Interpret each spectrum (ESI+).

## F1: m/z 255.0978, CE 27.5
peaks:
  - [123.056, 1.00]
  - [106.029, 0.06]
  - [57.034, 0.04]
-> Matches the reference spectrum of Nicotinamide riboside. Formula C11H15N2O5, ion [M]+, structure NC(=O)c1ccc[n+](C2OC(CO)C(O)C2O)c1. (Organic oxygen compounds / Organooxygen compounds).
Peak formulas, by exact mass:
57.034: C3H5O+ loss of C8H10N2O4
106.029: C6H4NO+ loss of C5H11NO4
123.056: C6H7N2O+ loss of C5H8O4

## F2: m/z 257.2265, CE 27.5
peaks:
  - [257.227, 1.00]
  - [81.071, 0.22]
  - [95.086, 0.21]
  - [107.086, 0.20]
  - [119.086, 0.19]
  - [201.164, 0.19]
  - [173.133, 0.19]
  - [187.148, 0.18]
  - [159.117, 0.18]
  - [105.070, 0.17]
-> Ion formula C19H29+; adduct and structure open.
Peak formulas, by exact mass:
81.071: C6H9+ loss of C13H20
95.086: C7H11+ loss of C12H18
105.070: C8H9+ loss of C11H20
107.086: C8H11+ loss of C11H18
119.086: C9H11+ loss of C10H18
159.117: C12H15+ loss of C7H14
173.133: C13H17+ loss of C6H12
187.148: C14H19+ loss of C5H10
201.164: C15H21+ loss of C4H8
257.227: precursor

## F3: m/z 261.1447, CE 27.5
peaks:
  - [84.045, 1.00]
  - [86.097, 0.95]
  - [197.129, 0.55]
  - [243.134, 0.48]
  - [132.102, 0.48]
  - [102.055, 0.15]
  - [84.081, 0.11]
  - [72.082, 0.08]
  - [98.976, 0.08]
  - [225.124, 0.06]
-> Ion C11H21N2O5+, likely [M+H]+ of C11H20N2O5; structure open. Class: Carboxylic acids and derivatives.
Peak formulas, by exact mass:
72.082: C4H10N+ loss of C7H11NO5
84.045: C4H6NO+ loss of C7H15NO4
84.081: C5H10N+ loss of C6H11NO5
86.097: C5H12N+ loss of C6H9NO5
102.055: C4H8NO2+ loss of C7H13NO3
132.102: C6H14NO2+ loss of C5H7NO3
197.129: C10H17N2O2+ loss of CH2O2 + H2O
225.124: C11H17N2O3+ loss of 2 H2O
243.134: C11H19N2O4+ loss of H2O
Chance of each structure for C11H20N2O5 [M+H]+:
glutamylisoleucine, CCC(C)C(NC(=O)C(N)CCC(=O)O)C(=O)O 0.43
Glu-Leu, CC(C)CC(NC(=O)C(N)CCC(=O)O)C(=O)O 0.03
gamma-Glu-Ile, CCC(C)C(NC(=O)CCC(N)C(=O)O)C(=O)O 0.03
other 0.51

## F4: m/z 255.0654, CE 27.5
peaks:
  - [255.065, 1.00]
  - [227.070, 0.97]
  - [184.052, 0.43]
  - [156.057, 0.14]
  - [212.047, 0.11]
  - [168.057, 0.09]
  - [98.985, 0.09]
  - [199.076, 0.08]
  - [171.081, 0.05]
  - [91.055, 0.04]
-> Ion formula C15H11O4+; adduct and structure open.
Peak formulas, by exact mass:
91.055: C7H7+ loss of C8H4O4
156.057: C11H8O+•
171.081: C12H11O+ loss of C3O3
184.052: C12H8O2+•
199.076: C13H11O2+ loss of C2O2
212.047: C13H8O3+•
227.070: C14H11O3+ loss of CO
255.065: precursor

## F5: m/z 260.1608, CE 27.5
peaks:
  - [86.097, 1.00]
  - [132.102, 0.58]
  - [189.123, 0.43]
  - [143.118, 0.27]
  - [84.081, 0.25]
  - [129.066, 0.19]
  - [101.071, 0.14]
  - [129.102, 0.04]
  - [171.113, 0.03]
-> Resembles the [M+H]+ spectrum of Gly-Ile (CCC(C)C(N=C(O)CN)C(=O)O, m/z 189.1234); the precursor differs by +C3H5NO. Formula C11H21N3O4, [M+H]+. The formula is firmer than the structure.
Peak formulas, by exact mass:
84.081: C5H10N+ loss of C6H12N2O4
86.097: C5H12N+ loss of C6H10N2O4
129.102: C6H13N2O+ loss of C5H9NO3
132.102: C6H14NO2+ loss of C5H8N2O2
143.118: C7H15N2O+ loss of C4H7NO3
171.113: C8H15N2O2+ loss of C3H7NO2
189.123: C8H17N2O3+ loss of C3H5NO

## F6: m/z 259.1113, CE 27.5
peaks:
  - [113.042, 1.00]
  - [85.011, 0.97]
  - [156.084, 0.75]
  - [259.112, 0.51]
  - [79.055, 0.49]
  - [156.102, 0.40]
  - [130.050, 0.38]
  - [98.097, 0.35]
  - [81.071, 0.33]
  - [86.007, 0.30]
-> Ion C11H19N2O3S+, likely [M+H]+ of C11H18N2O3S; structure open.
Peak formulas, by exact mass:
79.055: C6H7+ loss of C5H12N2O3S
81.071: C6H9+ loss of C5H10N2O3S
85.011: C4H5S+ loss of C7H14N2O3
86.007: C3H4NS+ loss of C8H15NO3
98.097: C6H12N+ loss of C5H7NO3S
113.042: C6H9S+ loss of C5H10N2O3
130.050: C5H8NO3+ loss of C6H11NS
156.084: C8H14NS+ loss of C3H5NO3
156.102: C8H14NO2+ loss of C3H5NOS
259.112: precursor

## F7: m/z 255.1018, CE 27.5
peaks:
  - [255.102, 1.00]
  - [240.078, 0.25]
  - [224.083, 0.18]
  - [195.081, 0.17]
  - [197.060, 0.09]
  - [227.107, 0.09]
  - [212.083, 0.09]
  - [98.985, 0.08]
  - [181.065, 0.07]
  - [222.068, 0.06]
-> Ion formula C16H15O3+; adduct and structure open. Class: Phenanthrenes and derivatives.
Peak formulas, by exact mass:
181.065: C13H9O+ loss of C3H6O2
195.081: C14H11O+ loss of C2H4O2
197.060: C13H9O2+ loss of C3H6O
212.083: C14H12O2+•
222.068: C15H10O2+•
224.083: C15H12O2+•
227.107: C15H15O2+ loss of CO
240.078: C15H12O3+•
255.102: precursor

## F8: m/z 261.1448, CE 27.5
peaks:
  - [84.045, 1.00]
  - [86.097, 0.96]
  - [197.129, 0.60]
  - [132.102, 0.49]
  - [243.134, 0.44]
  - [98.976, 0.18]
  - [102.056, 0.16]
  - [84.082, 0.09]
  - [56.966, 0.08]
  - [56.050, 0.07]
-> Ion C11H21N2O5+, likely [M+H]+ of C11H20N2O5; structure open. Class: Carboxylic acids and derivatives.
Peak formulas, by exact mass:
56.050: C3H6N+
84.045: C4H6NO+ loss of C7H15NO4
84.082: C5H10N+ loss of C6H11NO5
86.097: C5H12N+ loss of C6H9NO5
102.056: C4H8NO2+ loss of C7H13NO3
132.102: C6H14NO2+ loss of C5H7NO3
197.129: C10H17N2O2+ loss of CH2O2 + H2O
243.134: C11H19N2O4+ loss of H2O
Chance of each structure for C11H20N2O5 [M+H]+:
glutamylisoleucine, CCC(C)C(NC(=O)C(N)CCC(=O)O)C(=O)O 0.43
Glu-Leu, CC(C)CC(NC(=O)C(N)CCC(=O)O)C(=O)O 0.03
gamma-Glu-Ile, CCC(C)C(NC(=O)CCC(N)C(=O)O)C(=O)O 0.03
other 0.51

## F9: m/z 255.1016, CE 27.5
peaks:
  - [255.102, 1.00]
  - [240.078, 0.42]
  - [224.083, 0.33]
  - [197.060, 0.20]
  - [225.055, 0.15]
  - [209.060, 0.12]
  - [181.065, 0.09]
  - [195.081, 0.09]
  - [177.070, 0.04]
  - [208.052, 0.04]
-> Ion formula C16H15O3+; adduct and structure open. Class: Phenanthrenes and derivatives.
Peak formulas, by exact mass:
177.070: C14H9+ loss of C2H6O3
181.065: C13H9O+ loss of C3H6O2
195.081: C14H11O+ loss of C2H4O2
197.060: C13H9O2+ loss of C3H6O
208.052: C14H8O2+•
209.060: C14H9O2+ loss of C2H6O
224.083: C15H12O2+•
225.055: C14H9O3+ loss of C2H6
240.078: C15H12O3+•
255.102: precursor

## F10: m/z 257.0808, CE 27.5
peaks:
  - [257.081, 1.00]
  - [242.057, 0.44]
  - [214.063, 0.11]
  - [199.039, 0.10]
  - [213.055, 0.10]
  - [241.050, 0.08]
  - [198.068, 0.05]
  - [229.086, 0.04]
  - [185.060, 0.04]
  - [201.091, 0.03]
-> Ion C15H13O4+, likely [M+H]+ of C15H12O4; structure open.
Peak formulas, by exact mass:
185.060: C12H9O2+ loss of C3H4O2
198.068: C13H10O2+•
199.039: C12H7O3+ loss of C3H6O
201.091: C13H13O2+ loss of C2O2
213.055: C13H9O3+ loss of C2H4O
214.063: C13H10O3+•
229.086: C14H13O3+ loss of CO
241.050: C14H9O4+ loss of CH4
242.057: C14H10O4+•
257.081: precursor

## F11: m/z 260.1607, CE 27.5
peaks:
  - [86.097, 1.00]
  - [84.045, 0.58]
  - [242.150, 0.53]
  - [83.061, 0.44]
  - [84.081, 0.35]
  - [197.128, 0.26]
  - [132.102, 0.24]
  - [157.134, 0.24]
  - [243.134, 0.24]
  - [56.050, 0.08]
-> Ion C11H22N3O4+, likely [M+H]+ of C11H21N3O4; structure open. Class: Carboxylic acids and derivatives.
Peak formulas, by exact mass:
56.050: C3H6N+
83.061: C4H7N2+ loss of C7H15NO4
84.045: C4H6NO+ loss of C7H16N2O3
84.081: C5H10N+ loss of C6H12N2O4
86.097: C5H12N+ loss of C6H10N2O4
132.102: C6H14NO2+ loss of C5H8N2O2
157.134: C8H17N2O+ loss of C3H5NO3
197.128: C10H17N2O2+ loss of CH5NO2
242.150: C11H20N3O3+ loss of H2O
243.134: C11H19N2O4+ loss of NH3
Chance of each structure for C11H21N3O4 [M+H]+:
Gln-Ile, CCC(C)C(NC(=O)C(N)CCC(N)=O)C(=O)O 0.10
Gln-Leu, CC(C)CC(NC(=O)C(N)CCC(N)=O)C(=O)O 0.06
other 0.84

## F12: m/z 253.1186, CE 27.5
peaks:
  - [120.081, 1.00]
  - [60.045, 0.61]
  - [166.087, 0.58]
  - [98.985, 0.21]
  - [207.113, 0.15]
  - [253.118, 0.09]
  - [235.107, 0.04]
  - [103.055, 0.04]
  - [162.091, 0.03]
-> Ser-phe, NC(CO)C(=O)NC(Cc1ccccc1)C(=O)O or a close isomer (C12H16N2O4, [M+H]+). Class: Carboxylic acids and derivatives.
Peak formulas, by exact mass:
60.045: C2H6NO+ loss of C10H11NO3
120.081: C8H10N+ loss of C4H7NO4
166.087: C9H12NO2+ loss of C3H5NO2
207.113: C11H15N2O2+ loss of CH2O2
253.118: precursor
Chance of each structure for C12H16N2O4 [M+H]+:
Ser-phe, NC(CO)C(=O)NC(Cc1ccccc1)C(=O)O 0.93
other 0.07

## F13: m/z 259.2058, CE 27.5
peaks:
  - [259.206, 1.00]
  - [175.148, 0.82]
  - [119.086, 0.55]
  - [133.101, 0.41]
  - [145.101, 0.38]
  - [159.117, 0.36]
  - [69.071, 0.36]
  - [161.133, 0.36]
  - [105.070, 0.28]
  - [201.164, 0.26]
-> Ion formula C18H27O+; adduct and structure open. Class: Prenol lipids.
Peak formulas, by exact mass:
69.071: C5H9+ loss of C13H18O
105.070: C8H9+ loss of C10H18O
119.086: C9H11+ loss of C9H16O
133.101: C10H13+ loss of C8H14O
145.101: C11H13+ loss of C7H14O
159.117: C12H15+ loss of C6H12O
161.133: C12H17+ loss of C6H10O
175.148: C13H19+ loss of C5H8O
201.164: C15H21+ loss of C3H6O
259.206: precursor

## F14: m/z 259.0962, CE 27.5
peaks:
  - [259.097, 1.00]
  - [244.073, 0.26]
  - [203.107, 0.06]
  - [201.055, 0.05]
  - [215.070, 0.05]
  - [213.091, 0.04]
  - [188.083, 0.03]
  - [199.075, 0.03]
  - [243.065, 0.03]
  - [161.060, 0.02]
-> Ion formula C15H15O4+; adduct and structure open.
Peak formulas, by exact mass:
161.060: C10H9O2+ loss of C5H6O2
188.083: C12H12O2+•
199.075: C13H11O2+ loss of C2H4O2
201.055: C12H9O3+ loss of C3H6O
203.107: C13H15O2+ loss of C2O2
213.091: C14H13O2+ loss of CH2O2
215.070: C13H11O3+ loss of C2H4O
243.065: C14H11O4+ loss of CH4
244.073: C14H12O4+•
259.097: precursor

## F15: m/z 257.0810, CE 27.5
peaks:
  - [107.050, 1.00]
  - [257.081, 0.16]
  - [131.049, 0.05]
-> Ion C15H13O4+, likely [M+H]+ of C15H12O4; structure open.
Peak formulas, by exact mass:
107.050: C7H7O+ loss of C8H6O3
131.049: C9H7O+ loss of C6H6O3
257.081: precursor
Chance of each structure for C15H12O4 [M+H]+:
2-(4-hydroxyphenyl)-2H-chromene-5,7-diol, Oc1ccc(C2C=Cc3c(O)cc(O)cc3O2)cc1 (in silico) 0.06
3-(4-hydroxyphenyl)-4H-chromene-5,7-diol, Oc1ccc(C2=COc3cc(O)cc(O)c3C2)cc1 0.04
other 0.90

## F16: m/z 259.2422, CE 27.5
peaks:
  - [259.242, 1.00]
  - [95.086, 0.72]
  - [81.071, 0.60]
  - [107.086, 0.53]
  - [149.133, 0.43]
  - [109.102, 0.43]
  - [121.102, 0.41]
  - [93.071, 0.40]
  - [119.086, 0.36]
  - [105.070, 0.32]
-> Ion formula C19H31+; adduct and structure open.
Peak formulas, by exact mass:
81.071: C6H9+ loss of C13H22
93.071: C7H9+ loss of C12H22
95.086: C7H11+ loss of C12H20
105.070: C8H9+ loss of C11H22
107.086: C8H11+ loss of C11H20
109.102: C8H13+ loss of C11H18
119.086: C9H11+ loss of C10H20
121.102: C9H13+ loss of C10H18
149.133: C11H17+ loss of C8H14
259.242: precursor

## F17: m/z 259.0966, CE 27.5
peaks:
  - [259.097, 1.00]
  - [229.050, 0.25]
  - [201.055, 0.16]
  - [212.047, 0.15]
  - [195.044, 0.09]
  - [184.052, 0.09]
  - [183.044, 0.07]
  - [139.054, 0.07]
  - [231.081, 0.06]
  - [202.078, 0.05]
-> Ion formula C15H15O4+; adduct and structure open.
Peak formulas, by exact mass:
139.054: C11H7+ loss of C4H8O4
183.044: C12H7O2+ loss of C3H8O2
184.052: C12H8O2+•
195.044: C13H7O2+ loss of C2H8O2
201.055: C12H9O3+ loss of C3H6O
212.047: C13H8O3+•
229.050: C13H9O4+ loss of C2H6
259.097: precursor

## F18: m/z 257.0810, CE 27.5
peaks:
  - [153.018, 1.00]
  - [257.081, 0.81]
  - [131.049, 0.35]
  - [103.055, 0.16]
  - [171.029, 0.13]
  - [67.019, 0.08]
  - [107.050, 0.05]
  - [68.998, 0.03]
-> [M+H]+ of Pinocembrin (C15H12O4); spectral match. O=C1CC(c2ccccc2)Oc2cc(O)cc(O)c21. Belongs to Flavonoids.
Peak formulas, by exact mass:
67.019: C4H3O+ loss of C11H10O3
68.998: C3HO2+ loss of C12H12O2
103.055: C8H7+ loss of C7H6O4
107.050: C7H7O+ loss of C8H6O3
131.049: C9H7O+ loss of C6H6O3
153.018: C7H5O4+ loss of C8H8
257.081: precursor

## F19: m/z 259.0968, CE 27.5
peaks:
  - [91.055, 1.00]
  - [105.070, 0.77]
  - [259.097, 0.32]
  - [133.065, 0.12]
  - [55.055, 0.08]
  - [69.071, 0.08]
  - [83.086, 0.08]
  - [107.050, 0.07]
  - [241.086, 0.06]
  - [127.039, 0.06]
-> C15H14O4, [M+H]+: 2',4',6'-Trihydroxydihydrochalcone or an isomer (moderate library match). O=C(CCc1ccccc1)c1c(O)cc(O)cc1O. (Linear 1,3-diarylpropanoids).
Peak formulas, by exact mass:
91.055: C7H7+ loss of C8H8O4
105.070: C8H9+ loss of C7H6O4
127.039: C6H7O3+ loss of C9H8O
133.065: C9H9O+ loss of C6H6O3
241.086: C15H13O3+ loss of H2O
259.097: precursor

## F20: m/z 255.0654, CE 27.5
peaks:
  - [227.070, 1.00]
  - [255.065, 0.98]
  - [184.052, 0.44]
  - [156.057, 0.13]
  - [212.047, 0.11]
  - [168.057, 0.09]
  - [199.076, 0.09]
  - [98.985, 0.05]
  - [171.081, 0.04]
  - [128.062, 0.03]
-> Ion C15H11O4+, likely [M+H]+ of C15H10O4; structure open.
Peak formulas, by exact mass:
156.057: C11H8O+•
184.052: C12H8O2+•
199.076: C13H11O2+ loss of C2O2
212.047: C13H8O3+•
227.070: C14H11O3+ loss of CO
255.065: precursor

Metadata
Study organism: Arundina graminifolia
Acquired on: Q Exactive
Study: Reference metabolome of Arundina graminifolia, several tissues, redundant spectra removed
